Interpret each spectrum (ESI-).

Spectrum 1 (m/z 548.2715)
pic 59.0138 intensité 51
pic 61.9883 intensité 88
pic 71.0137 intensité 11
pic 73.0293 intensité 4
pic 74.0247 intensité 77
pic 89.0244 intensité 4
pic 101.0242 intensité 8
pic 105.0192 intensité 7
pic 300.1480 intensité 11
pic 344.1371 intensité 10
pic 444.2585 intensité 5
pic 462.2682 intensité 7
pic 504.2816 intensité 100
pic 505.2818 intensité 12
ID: Ion formula C25H42NO12-; adduct and structure open. Collision energy 27.5.
Peak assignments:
59.0138 C2H3O2-
71.0137 C3H3O2-
73.0293 C3H5O2-
74.0247 C2H4NO2-
89.0244 C3H5O3-
101.0242 C4H5O3-
105.0192 C3H5O4-
344.1371 C15H22NO8-
504.2816 C24H42NO10- (CO2 lost)

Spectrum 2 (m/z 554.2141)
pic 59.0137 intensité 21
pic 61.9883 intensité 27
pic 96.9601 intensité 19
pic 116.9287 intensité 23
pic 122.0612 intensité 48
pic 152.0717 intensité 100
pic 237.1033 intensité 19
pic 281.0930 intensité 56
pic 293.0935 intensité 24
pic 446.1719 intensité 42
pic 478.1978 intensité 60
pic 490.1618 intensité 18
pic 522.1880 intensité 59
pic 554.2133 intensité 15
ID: Ion formula C28H32N3O9-; adduct and structure open. Collision energy 27.5.
Peak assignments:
59.0137 C2H3O2-
122.0612 C7H8NO-
152.0717 C8H10NO2-
237.1033 C15H13N2O-
281.0930 C16H13N2O3-
293.0935 C17H13N2O3-
446.1719 C25H24N3O5- (C3H8O4 lost)
490.1618 C26H24N3O7- (C2H8O2 lost)
522.1880 C27H28N3O8- (CH4O lost)
554.2133 C28H32N3O9- (precursor)

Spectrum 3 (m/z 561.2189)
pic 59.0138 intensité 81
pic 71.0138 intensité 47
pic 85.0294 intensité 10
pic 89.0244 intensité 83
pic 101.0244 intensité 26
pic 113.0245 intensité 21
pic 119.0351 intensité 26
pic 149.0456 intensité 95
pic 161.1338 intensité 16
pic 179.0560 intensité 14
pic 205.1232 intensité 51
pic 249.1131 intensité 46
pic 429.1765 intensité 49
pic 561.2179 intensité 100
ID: Ion C25H37O14-, likely [M-H]- of C25H38O14; structure open. Collision energy 27.5.
Peak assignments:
59.0138 C2H3O2-
71.0138 C3H3O2-
85.0294 C4H5O2-
89.0244 C3H5O3-
101.0244 C4H5O3-
113.0245 C5H5O3-
119.0351 C4H7O4-
149.0456 C5H9O5-
161.1338 C12H17-
179.0560 C6H11O6-
205.1232 C13H17O2-
249.1131 C14H17O4-
429.1765 C20H29O10- (C5H8O4 lost)
561.2179 C25H37O14- (precursor)

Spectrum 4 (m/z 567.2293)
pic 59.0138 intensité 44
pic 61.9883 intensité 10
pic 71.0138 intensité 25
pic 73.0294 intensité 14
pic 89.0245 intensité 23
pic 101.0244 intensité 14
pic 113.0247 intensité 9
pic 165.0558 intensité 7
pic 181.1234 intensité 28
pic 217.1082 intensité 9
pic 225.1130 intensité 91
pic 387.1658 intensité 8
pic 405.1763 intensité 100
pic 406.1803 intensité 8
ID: Ion C24H39O15-, likely [M-H]- of C24H40O15; structure open. Collision energy 27.5.
Peak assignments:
59.0138 C2H3O2-
71.0138 C3H3O2-
73.0294 C3H5O2-
89.0245 C3H5O3-
101.0244 C4H5O3-
113.0247 C5H5O3-
165.0558 C9H9O3-
181.1234 C11H17O2-
217.1082 C10H17O5-
225.1130 C12H17O4-
387.1658 C18H27O9- (C6H12O6 lost)
405.1763 C18H29O10- (C6H10O5 lost)

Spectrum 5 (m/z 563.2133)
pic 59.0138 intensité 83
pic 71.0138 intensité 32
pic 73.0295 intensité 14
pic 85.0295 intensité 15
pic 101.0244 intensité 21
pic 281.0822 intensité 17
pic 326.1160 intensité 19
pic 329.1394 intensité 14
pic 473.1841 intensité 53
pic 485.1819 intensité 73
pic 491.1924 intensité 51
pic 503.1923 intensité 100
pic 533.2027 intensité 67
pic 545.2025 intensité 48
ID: Ion formula C28H35O12-; adduct and structure open. Collision energy 27.5.
Peak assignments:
59.0138 C2H3O2-
71.0138 C3H3O2-
73.0295 C3H5O2-
85.0295 C4H5O2-
101.0244 C4H5O3-
281.0822 C17H13O4-
326.1160 C19H18O5-•
329.1394 C19H21O5-
473.1841 C25H29O9- (C3H6O3 lost)
485.1819 C26H29O9- (C2H6O3 lost)
491.1924 C25H31O10- (C3H4O2 lost)
503.1923 C26H31O10- (C2H4O2 lost)
533.2027 C27H33O11- (CH2O lost)
545.2025 C28H33O11- (H2O lost)

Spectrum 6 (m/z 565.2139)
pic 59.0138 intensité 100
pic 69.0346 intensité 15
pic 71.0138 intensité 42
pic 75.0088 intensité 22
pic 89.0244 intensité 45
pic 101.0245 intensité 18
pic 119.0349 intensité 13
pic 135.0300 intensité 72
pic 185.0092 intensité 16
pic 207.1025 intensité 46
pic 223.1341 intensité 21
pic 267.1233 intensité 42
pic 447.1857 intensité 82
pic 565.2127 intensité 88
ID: Ion C24H37O15-, likely [M-H]- of C24H38O15; structure open. Collision energy 27.5.
Peak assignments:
59.0138 C2H3O2-
69.0346 C4H5O-
71.0138 C3H3O2-
75.0088 C2H3O3-
89.0244 C3H5O3-
101.0245 C4H5O3-
119.0349 C4H7O4-
135.0300 C4H7O5-
185.0092 C7H5O6-
207.1025 C12H15O3-
223.1341 C13H19O3-
565.2127 C24H37O15- (precursor)

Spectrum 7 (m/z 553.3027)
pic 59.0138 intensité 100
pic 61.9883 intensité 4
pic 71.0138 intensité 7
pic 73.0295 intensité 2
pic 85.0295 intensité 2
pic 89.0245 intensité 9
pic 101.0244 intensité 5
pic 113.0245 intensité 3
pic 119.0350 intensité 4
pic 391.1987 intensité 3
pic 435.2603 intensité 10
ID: Ion formula probably C29H45O10-. Collision energy 27.5.
Peak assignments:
59.0138 C2H3O2-
71.0138 C3H3O2-
89.0245 C3H5O3-
101.0244 C4H5O3-
435.2603 C21H39O9- (C8H6O lost)

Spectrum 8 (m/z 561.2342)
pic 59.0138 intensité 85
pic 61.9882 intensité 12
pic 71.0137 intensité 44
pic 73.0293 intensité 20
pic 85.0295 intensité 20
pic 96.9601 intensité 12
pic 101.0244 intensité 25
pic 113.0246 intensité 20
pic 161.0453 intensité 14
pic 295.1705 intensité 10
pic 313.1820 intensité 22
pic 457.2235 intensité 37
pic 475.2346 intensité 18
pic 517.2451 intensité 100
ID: Ion formula probably C29H37O11-. Collision energy 27.5.
Peak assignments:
59.0138 C2H3O2-
71.0137 C3H3O2-
73.0293 C3H5O2-
85.0295 C4H5O2-
101.0244 C4H5O3-
113.0246 C5H5O3-
161.0453 C6H9O5-
295.1705 C20H23O2-
313.1820 C20H25O3-
457.2235 C26H33O7- (C3H4O4 lost)
475.2346 C26H35O8- (C3H2O3 lost)
517.2451 C28H37O9- (CO2 lost)

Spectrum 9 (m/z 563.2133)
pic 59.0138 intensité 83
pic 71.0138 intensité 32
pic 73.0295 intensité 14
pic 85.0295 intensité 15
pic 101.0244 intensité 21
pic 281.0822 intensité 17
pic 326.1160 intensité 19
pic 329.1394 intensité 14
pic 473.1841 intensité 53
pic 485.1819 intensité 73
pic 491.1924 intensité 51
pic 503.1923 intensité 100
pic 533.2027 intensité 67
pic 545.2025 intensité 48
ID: Ion formula C28H35O12-; adduct and structure open. Collision energy 27.5.
Peak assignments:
59.0138 C2H3O2-
71.0138 C3H3O2-
73.0295 C3H5O2-
85.0295 C4H5O2-
101.0244 C4H5O3-
281.0822 C17H13O4-
326.1160 C19H18O5-•
329.1394 C19H21O5-
473.1841 C25H29O9- (C3H6O3 lost)
485.1819 C26H29O9- (C2H6O3 lost)
491.1924 C25H31O10- (C3H4O2 lost)
503.1923 C26H31O10- (C2H4O2 lost)
533.2027 C27H33O11- (CH2O lost)
545.2025 C28H33O11- (H2O lost)

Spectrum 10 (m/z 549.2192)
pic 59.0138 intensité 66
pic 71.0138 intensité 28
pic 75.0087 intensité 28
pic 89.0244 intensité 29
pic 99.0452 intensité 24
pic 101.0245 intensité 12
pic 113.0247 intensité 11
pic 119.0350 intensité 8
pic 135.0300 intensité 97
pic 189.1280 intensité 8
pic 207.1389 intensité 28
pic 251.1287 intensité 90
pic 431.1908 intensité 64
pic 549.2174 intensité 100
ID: Ion C24H37O14-, likely [M-H]- of C24H38O14; structure open. Collision energy 27.5.
Peak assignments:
59.0138 C2H3O2-
71.0138 C3H3O2-
75.0087 C2H3O3-
89.0244 C3H5O3-
99.0452 C5H7O2-
101.0245 C4H5O3-
113.0247 C5H5O3-
119.0350 C4H7O4-
135.0300 C4H7O5-
207.1389 C13H19O2-
251.1287 C14H19O4-
549.2174 C24H37O14- (precursor)

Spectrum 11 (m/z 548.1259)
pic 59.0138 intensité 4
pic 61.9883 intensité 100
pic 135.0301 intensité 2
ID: Level 4: C21H26NO16-. Collision energy 27.5.
Peak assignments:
59.0138 C2H3O2-

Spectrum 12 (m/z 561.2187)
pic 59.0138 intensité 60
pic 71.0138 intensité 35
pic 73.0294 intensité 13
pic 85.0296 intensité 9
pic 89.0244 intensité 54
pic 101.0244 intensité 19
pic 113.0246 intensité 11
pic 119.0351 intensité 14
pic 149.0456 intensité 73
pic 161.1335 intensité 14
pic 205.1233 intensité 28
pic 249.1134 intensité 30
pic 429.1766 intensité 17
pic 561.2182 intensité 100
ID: Ion formula C25H37O14-; adduct and structure open. Collision energy 27.5.
Peak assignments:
59.0138 C2H3O2-
71.0138 C3H3O2-
73.0294 C3H5O2-
85.0296 C4H5O2-
89.0244 C3H5O3-
101.0244 C4H5O3-
113.0246 C5H5O3-
119.0351 C4H7O4-
149.0456 C5H9O5-
161.1335 C12H17-
205.1233 C13H17O2-
249.1134 C14H17O4-
429.1766 C20H29O10- (C5H8O4 lost)
561.2182 C25H37O14- (precursor)

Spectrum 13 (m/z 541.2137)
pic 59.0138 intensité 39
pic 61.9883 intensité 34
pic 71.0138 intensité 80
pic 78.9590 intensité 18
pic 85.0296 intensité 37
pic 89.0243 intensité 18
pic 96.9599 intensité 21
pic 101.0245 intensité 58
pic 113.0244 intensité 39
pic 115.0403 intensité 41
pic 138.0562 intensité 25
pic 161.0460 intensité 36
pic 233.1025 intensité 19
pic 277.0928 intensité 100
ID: Ion formula C22H37O15-; adduct and structure open. Collision energy 27.5.
Peak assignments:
59.0138 C2H3O2-
71.0138 C3H3O2-
85.0296 C4H5O2-
89.0243 C3H5O3-
101.0245 C4H5O3-
113.0244 C5H5O3-
115.0403 C5H7O3-
161.0460 C6H9O5-
277.0928 C11H17O8-

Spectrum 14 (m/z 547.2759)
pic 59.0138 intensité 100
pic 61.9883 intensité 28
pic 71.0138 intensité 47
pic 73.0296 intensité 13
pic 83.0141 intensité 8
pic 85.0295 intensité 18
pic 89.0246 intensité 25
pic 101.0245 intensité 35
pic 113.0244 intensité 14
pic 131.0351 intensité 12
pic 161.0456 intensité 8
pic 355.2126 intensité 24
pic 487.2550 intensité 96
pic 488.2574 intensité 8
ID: Ion formula C26H43O12-; adduct and structure open. Collision energy 27.5.
Peak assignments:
59.0138 C2H3O2-
71.0138 C3H3O2-
73.0296 C3H5O2-
83.0141 C4H3O2-
85.0295 C4H5O2-
89.0246 C3H5O3-
101.0245 C4H5O3-
113.0244 C5H5O3-
131.0351 C5H7O4-
161.0456 C6H9O5-
355.2126 C19H31O6- (C7H12O6 lost)
487.2550 C24H39O10- (C2H4O2 lost)

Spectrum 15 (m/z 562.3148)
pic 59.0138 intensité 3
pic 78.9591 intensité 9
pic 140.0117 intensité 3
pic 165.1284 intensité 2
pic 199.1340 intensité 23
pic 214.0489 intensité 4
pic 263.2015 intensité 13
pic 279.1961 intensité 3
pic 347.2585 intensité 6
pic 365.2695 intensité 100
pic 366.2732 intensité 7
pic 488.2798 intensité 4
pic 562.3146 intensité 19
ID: Ion C27H49NO9P-, likely [M-H]- of C27H50NO9P; structure open. Collision energy 27.5.
Peak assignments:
78.9591 O3P-
199.1340 C11H19O3-
263.2015 C17H27O2-
365.2695 C22H37O4- (C5H12NO5P lost)
488.2798 C24H43NO7P- (C3H6O2 lost)
562.3146 C27H49NO9P- (precursor)

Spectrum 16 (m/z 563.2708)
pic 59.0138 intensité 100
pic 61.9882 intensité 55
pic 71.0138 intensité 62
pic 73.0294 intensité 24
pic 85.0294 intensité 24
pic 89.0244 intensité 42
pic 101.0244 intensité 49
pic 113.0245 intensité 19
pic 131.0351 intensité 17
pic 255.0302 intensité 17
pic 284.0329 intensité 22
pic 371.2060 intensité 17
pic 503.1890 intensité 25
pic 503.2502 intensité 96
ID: Ion formula C26H43O13-; adduct and structure open. Collision energy 27.5.
Peak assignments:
59.0138 C2H3O2-
71.0138 C3H3O2-
73.0294 C3H5O2-
85.0294 C4H5O2-
89.0244 C3H5O3-
101.0244 C4H5O3-
113.0245 C5H5O3-
131.0351 C5H7O4-
284.0329 C15H8O6-•
503.2502 C24H39O11- (C2H4O2 lost)

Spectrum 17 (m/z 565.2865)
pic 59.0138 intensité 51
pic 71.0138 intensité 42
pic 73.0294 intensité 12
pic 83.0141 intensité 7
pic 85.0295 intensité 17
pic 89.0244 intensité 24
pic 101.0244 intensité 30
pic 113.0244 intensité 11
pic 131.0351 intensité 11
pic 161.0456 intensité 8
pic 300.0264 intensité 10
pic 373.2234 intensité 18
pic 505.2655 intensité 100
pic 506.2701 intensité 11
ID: Ion C26H45O13-, likely [M+CH3COO]- of C24H42O11; structure open. Collision energy 27.5.
Peak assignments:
59.0138 C2H3O2-
71.0138 C3H3O2-
73.0294 C3H5O2-
83.0141 C4H3O2-
85.0295 C4H5O2-
89.0244 C3H5O3-
101.0244 C4H5O3-
113.0244 C5H5O3-
131.0351 C5H7O4-
161.0456 C6H9O5-
373.2234 C19H33O7- (C7H12O6 lost)
505.2655 C24H41O11- (C2H4O2 lost)

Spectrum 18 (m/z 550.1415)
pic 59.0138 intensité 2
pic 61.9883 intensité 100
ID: Level 4: C21H28NO16-. Collision energy 27.5.

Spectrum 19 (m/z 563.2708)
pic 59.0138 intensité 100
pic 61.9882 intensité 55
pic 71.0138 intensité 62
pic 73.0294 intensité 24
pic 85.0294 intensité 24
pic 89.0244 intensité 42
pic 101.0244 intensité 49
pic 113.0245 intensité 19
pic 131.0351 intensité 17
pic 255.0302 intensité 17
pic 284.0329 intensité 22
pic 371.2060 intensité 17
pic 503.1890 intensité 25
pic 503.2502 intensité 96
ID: Ion formula C26H43O13-; adduct and structure open. Collision energy 27.5.
Peak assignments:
59.0138 C2H3O2-
71.0138 C3H3O2-
73.0294 C3H5O2-
85.0294 C4H5O2-
89.0244 C3H5O3-
101.0244 C4H5O3-
113.0245 C5H5O3-
131.0351 C5H7O4-
284.0329 C15H8O6-•
503.2502 C24H39O11- (C2H4O2 lost)

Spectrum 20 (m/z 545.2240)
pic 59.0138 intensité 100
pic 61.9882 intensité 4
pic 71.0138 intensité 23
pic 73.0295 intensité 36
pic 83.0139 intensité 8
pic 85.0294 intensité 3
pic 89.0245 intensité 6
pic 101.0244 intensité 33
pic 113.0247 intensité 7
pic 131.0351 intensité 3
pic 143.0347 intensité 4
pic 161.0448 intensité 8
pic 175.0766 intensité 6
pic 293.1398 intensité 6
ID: Ion C25H37O13-, likely [M-H]- of C25H38O13; structure open. Collision energy 27.5.
Peak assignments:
59.0138 C2H3O2-
71.0138 C3H3O2-
73.0295 C3H5O2-
83.0139 C4H3O2-
89.0245 C3H5O3-
101.0244 C4H5O3-
113.0247 C5H5O3-
175.0766 C11H11O2-
293.1398 C16H21O5-

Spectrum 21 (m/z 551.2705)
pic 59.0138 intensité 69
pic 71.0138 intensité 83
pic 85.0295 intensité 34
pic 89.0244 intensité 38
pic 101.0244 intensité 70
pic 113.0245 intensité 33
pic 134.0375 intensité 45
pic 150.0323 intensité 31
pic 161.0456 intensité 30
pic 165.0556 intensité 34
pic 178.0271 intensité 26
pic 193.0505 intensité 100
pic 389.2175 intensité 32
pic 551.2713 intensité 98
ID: Ion C25H43O13-, likely [M-H]- of C25H44O13; structure open. Collision energy 27.5.
Peak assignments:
59.0138 C2H3O2-
71.0138 C3H3O2-
85.0295 C4H5O2-
89.0244 C3H5O3-
101.0244 C4H5O3-
113.0245 C5H5O3-
134.0375 C8H6O2-•
150.0323 C8H6O3-•
161.0456 C6H9O5-
165.0556 C9H9O3-
178.0271 C9H6O4-•
193.0505 C10H9O4-
551.2713 C25H43O13- (precursor)

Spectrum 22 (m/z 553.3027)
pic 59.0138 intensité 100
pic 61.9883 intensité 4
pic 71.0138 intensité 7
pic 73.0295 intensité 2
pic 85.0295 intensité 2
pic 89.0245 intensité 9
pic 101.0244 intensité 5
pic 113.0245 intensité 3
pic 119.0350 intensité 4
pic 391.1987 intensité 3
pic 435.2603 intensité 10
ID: Ion formula probably C29H45O10-. Collision energy 27.5.
Peak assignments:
59.0138 C2H3O2-
71.0138 C3H3O2-
89.0245 C3H5O3-
101.0244 C4H5O3-
435.2603 C21H39O9- (C8H6O lost)

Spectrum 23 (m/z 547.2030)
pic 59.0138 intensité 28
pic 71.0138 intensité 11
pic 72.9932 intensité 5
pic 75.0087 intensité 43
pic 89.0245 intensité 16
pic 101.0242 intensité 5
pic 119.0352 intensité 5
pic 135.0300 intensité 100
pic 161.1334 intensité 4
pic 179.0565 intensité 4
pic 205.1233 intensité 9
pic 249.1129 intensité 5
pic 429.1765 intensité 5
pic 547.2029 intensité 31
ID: Ion formula C24H35O14-; adduct and structure open. Collision energy 27.5.
Peak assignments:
59.0138 C2H3O2-
71.0138 C3H3O2-
72.9932 C2HO3-
75.0087 C2H3O3-
89.0245 C3H5O3-
101.0242 C4H5O3-
119.0352 C4H7O4-
135.0300 C4H7O5-
205.1233 C13H17O2-
429.1765 C20H29O10- (C4H6O4 lost)
547.2029 C24H35O14- (precursor)

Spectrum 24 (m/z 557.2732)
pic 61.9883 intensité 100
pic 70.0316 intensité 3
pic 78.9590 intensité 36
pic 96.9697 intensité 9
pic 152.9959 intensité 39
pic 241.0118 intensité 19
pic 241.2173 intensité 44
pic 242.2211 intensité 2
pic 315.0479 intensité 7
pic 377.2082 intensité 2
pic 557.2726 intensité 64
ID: Level 3: LPI 15:0 | C24H47O12P | [M-H]-. Collision energy 27.5.
Peak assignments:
78.9590 O3P-
96.9697 H2O4P-
152.9959 C3H6O5P-
241.0118 C6H10O8P-
241.2173 C15H29O2-
557.2726 C24H46O12P- (precursor)

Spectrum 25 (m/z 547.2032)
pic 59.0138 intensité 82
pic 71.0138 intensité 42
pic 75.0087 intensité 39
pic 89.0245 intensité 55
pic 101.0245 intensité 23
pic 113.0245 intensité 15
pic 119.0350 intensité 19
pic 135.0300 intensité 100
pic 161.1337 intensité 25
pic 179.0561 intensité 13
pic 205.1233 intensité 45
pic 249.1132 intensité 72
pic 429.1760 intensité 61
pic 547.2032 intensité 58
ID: Ion C24H35O14-, likely [M-H]- of C24H36O14; structure open. Collision energy 27.5.
Peak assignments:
59.0138 C2H3O2-
71.0138 C3H3O2-
75.0087 C2H3O3-
89.0245 C3H5O3-
101.0245 C4H5O3-
113.0245 C5H5O3-
119.0350 C4H7O4-
135.0300 C4H7O5-
161.1337 C12H17-
179.0561 C6H11O6-
205.1233 C13H17O2-
249.1132 C14H17O4-
547.2032 C24H35O14- (precursor)

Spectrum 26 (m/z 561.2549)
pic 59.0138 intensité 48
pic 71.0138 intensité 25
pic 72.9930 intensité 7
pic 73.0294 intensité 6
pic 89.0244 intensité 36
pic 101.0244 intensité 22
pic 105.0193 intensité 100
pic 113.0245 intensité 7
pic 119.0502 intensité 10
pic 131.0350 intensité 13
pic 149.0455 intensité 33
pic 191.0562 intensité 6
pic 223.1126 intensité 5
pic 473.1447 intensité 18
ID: Ion formula C26H41O13-; adduct and structure open. Collision energy 27.5.
Peak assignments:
59.0138 C2H3O2-
71.0138 C3H3O2-
72.9930 C2HO3-
73.0294 C3H5O2-
89.0244 C3H5O3-
101.0244 C4H5O3-
105.0193 C3H5O4-
113.0245 C5H5O3-
119.0502 C8H7O-
131.0350 C5H7O4-
149.0455 C5H9O5-
191.0562 C7H11O6-
223.1126 C16H15O-

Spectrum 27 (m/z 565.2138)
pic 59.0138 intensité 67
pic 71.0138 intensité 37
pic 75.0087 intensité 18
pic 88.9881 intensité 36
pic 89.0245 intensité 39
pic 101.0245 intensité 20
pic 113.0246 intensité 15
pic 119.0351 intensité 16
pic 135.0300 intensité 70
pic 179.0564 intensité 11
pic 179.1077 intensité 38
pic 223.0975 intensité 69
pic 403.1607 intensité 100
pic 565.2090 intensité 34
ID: Ion C24H37O15-, likely [M-H]- of C24H38O15; structure open. Collision energy 27.5.
Peak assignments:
59.0138 C2H3O2-
71.0138 C3H3O2-
75.0087 C2H3O3-
88.9881 C2HO4-
89.0245 C3H5O3-
101.0245 C4H5O3-
113.0246 C5H5O3-
119.0351 C4H7O4-
135.0300 C4H7O5-
179.0564 C6H11O6-
179.1077 C11H15O2-
223.0975 C12H15O4-
403.1607 C18H27O10- (C6H10O5 lost)
565.2090 C24H37O15- (precursor)

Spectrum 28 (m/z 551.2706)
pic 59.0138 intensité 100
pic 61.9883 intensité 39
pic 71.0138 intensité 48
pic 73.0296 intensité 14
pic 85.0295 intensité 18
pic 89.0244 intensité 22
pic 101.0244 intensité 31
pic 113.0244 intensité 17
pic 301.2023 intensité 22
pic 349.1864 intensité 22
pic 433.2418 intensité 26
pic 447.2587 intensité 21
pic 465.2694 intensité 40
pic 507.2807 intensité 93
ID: Ion formula C25H43O13-; adduct and structure open. Collision energy 27.5.
Peak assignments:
59.0138 C2H3O2-
71.0138 C3H3O2-
73.0296 C3H5O2-
85.0295 C4H5O2-
89.0244 C3H5O3-
101.0244 C4H5O3-
113.0244 C5H5O3-
301.2023 C16H29O5-
507.2807 C24H43O11- (CO2 lost)

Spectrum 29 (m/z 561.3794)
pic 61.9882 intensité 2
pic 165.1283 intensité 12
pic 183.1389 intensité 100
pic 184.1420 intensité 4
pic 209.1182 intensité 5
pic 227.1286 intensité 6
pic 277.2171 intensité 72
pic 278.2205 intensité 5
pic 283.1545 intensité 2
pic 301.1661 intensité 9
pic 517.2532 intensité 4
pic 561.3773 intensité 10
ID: Ion formula C33H53O7-; adduct and structure open. Collision energy 27.5.
Peak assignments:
165.1283 C11H17O-
183.1389 C11H19O2-
209.1182 C12H17O3-
227.1286 C12H19O4-
277.2171 C18H29O2-
301.1661 C15H25O6-
561.3773 C33H53O7- (precursor)

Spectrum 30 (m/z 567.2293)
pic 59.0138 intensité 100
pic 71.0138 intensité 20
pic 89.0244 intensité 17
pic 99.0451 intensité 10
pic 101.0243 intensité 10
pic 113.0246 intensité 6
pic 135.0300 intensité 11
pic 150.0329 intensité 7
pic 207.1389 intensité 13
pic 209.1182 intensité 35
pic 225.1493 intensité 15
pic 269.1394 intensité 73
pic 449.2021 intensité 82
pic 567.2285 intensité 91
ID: Level 4: C27H30F2N8O4 | [M-H]-. Collision energy 27.5.
Peak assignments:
59.0138 C2H3O2-
71.0138 C3H3O2-
89.0244 C3H5O3-
99.0451 C5H7O2-
101.0243 C4H5O3-
113.0246 C5H5O3-
150.0329 C3H5FN3O3-
269.1394 C7H18FN6O4-
567.2285 C27H29F2N8O4- (precursor)

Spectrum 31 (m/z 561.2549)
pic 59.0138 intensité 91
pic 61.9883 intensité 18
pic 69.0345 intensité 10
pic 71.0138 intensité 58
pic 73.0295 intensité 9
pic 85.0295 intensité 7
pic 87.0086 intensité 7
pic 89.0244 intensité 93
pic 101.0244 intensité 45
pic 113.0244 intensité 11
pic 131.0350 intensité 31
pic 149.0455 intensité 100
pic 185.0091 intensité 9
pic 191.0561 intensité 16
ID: Ion formula C26H41O13-; adduct and structure open. Collision energy 27.5.
Peak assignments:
59.0138 C2H3O2-
69.0345 C4H5O-
71.0138 C3H3O2-
73.0295 C3H5O2-
85.0295 C4H5O2-
87.0086 C3H3O3-
89.0244 C3H5O3-
101.0244 C4H5O3-
113.0244 C5H5O3-
131.0350 C5H7O4-
149.0455 C5H9O5-
185.0091 C7H5O6-
191.0561 C7H11O6-

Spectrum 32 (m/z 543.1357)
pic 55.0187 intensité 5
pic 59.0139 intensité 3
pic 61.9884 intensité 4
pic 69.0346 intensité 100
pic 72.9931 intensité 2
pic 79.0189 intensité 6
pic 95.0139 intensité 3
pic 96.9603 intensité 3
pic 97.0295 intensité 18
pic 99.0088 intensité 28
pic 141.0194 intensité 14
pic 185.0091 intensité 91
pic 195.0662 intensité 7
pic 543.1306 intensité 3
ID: Ion formula probably C23H27O15-. Collision energy 27.5.
Peak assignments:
55.0187 C3H3O-
69.0346 C4H5O-
79.0189 C5H3O-
97.0295 C5H5O2-
99.0088 C4H3O3-
141.0194 C6H5O4-
185.0091 C7H5O6-
195.0662 C10H11O4-

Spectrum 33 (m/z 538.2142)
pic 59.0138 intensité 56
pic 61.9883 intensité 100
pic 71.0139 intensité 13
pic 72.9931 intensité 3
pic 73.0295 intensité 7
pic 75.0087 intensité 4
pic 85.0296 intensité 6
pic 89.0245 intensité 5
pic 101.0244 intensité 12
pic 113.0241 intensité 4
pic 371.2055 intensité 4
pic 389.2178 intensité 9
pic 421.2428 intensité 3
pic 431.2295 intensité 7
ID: Formula only (level 4): ion C22H36NO14-; adduct uncertain. Collision energy 27.5.
Peak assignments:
59.0138 C2H3O2-
71.0139 C3H3O2-
73.0295 C3H5O2-
85.0296 C4H5O2-
89.0245 C3H5O3-
101.0244 C4H5O3-
389.2178 C19H33O8- (C3H3NO6 lost)
431.2295 C21H35O9- (CHNO5 lost)

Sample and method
Source given for the study: Euonymus alatus
MS platform: Q Exactive
Title: Reference metabolome of Euonymus alatus, several tissues, redundant spectra removed
